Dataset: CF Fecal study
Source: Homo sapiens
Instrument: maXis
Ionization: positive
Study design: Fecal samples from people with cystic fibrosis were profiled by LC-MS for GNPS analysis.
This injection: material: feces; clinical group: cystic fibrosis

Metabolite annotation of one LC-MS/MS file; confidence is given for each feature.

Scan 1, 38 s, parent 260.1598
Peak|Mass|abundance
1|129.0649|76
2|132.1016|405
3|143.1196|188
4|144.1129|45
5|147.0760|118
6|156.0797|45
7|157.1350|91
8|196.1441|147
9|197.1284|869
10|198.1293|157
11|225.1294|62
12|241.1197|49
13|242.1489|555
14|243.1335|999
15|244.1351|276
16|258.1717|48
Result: Likely formula C11H21N3O4 ([M+H]+, ion C11H22N3O4+). Class: Carboxylic acids and derivatives. Estimated probability 0.95.
Peak formulas, by exact mass: m/z 129.0649 C5H9N2O2+; m/z 132.1016 C6H14NO2+; m/z 144.1129 C6H14N3O+; m/z 147.0760 C5H11N2O3+; m/z 196.1441 C10H18N3O+ (CH2O2 + H2O lost); m/z 197.1284 C10H17N2O2+ (CH5NO2 lost); m/z 242.1489 C11H20N3O3+ (H2O lost); m/z 243.1335 C11H19N2O4+ (NH3 lost)
Possible structures for C11H21N3O4 [M+H]+ (probability): Gln-Ile, CCC(C)C(NC(=O)C(N)CCC(N)=O)C(=O)O (0.05); Gln-Leu, CC(C)CC(NC(=O)C(N)CCC(N)=O)C(=O)O (0.05); none of these (0.90)

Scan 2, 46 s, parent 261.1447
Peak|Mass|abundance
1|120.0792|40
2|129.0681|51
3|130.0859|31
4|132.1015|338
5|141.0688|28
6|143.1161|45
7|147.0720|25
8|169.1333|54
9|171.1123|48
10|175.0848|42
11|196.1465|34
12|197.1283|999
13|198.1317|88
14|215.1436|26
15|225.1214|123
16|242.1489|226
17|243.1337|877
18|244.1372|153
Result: Likely formula C11H20N2O5 ([M+H]+, ion C11H21N2O5+). Class: Carboxylic acids and derivatives. Estimated probability 0.97.
Peak formulas, by exact mass: m/z 132.1015 C6H14NO2+; m/z 169.1333 C9H17N2O+ (C2H4O4 lost); m/z 171.1123 C8H15N2O2+ (C3H6O3 lost); m/z 197.1283 C10H17N2O2+ (CH2O2 + H2O lost); m/z 243.1337 C11H19N2O4+ (H2O lost)
Possible structures for C11H20N2O5 [M+H]+ (probability): Glu-Leu, CC(C)CC(NC(=O)C(N)CCC(=O)O)C(=O)O (0.34); glutamylisoleucine, CCC(C)C(NC(=O)C(N)CCC(=O)O)C(=O)O (0.05); none of these (0.61)

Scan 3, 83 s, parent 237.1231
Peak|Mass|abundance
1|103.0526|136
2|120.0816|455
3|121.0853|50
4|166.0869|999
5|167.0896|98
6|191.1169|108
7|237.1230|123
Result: Likely formula C12H16N2O3 ([M+H]+, ion C12H17N2O3+). Class: Carboxylic acids and derivatives. Estimated probability 0.98.
Peak formulas, by exact mass: m/z 120.0816 C8H10N+; m/z 166.0869 C9H12NO2+ (C3H5NO lost); m/z 191.1169 C11H15N2O+ (CH2O2 lost); m/z 237.1230 C12H17N2O3+ (precursor)
Possible structures for C12H16N2O3 [M+H]+ (probability): Ala-phe, CC(N)C(=O)NC(Cc1ccccc1)C(=O)O (0.30); none of these (0.70)

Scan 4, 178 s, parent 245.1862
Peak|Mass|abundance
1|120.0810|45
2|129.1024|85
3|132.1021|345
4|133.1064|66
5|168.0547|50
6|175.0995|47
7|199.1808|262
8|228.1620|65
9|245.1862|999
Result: Likely formula C12H24N2O3 ([M+H]+, ion C12H25N2O3+). Class: Carboxylic acids and derivatives. Estimated probability 0.80.
Peak formulas, by exact mass: m/z 120.0810 C8H10N+; m/z 129.1024 C6H13N2O+; m/z 132.1021 C6H14NO2+; m/z 199.1808 C11H23N2O+ (CH2O2 lost); m/z 245.1862 C12H25N2O3+ (precursor)
Possible structures for C12H24N2O3 [M+H]+ (probability): H-Leu-Ile-OH, CCC(C)C(NC(=O)C(N)CC(C)C)C(=O)O (0.15); none of these (0.85)

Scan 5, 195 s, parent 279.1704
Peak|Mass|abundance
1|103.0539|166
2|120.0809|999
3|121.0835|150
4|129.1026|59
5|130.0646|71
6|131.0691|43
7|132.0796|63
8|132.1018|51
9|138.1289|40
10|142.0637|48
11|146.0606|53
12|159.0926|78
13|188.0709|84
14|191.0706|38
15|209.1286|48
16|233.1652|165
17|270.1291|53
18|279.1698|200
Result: Likely formula C15H22N2O3 ([M+H]+, ion C15H23N2O3+). Class: Carboxylic acids and derivatives. Estimated probability 0.95.
Peak formulas, by exact mass: m/z 103.0539 C8H7+; m/z 120.0809 C8H10N+; m/z 129.1026 C6H13N2O+; m/z 130.0646 C9H8N+; m/z 132.1018 C6H14NO2+; m/z 146.0606 C9H8NO+; m/z 209.1286 C11H17N2O2+ (C4H6O lost); m/z 233.1652 C14H21N2O+ (CH2O2 lost); m/z 279.1698 C15H23N2O3+ (precursor)
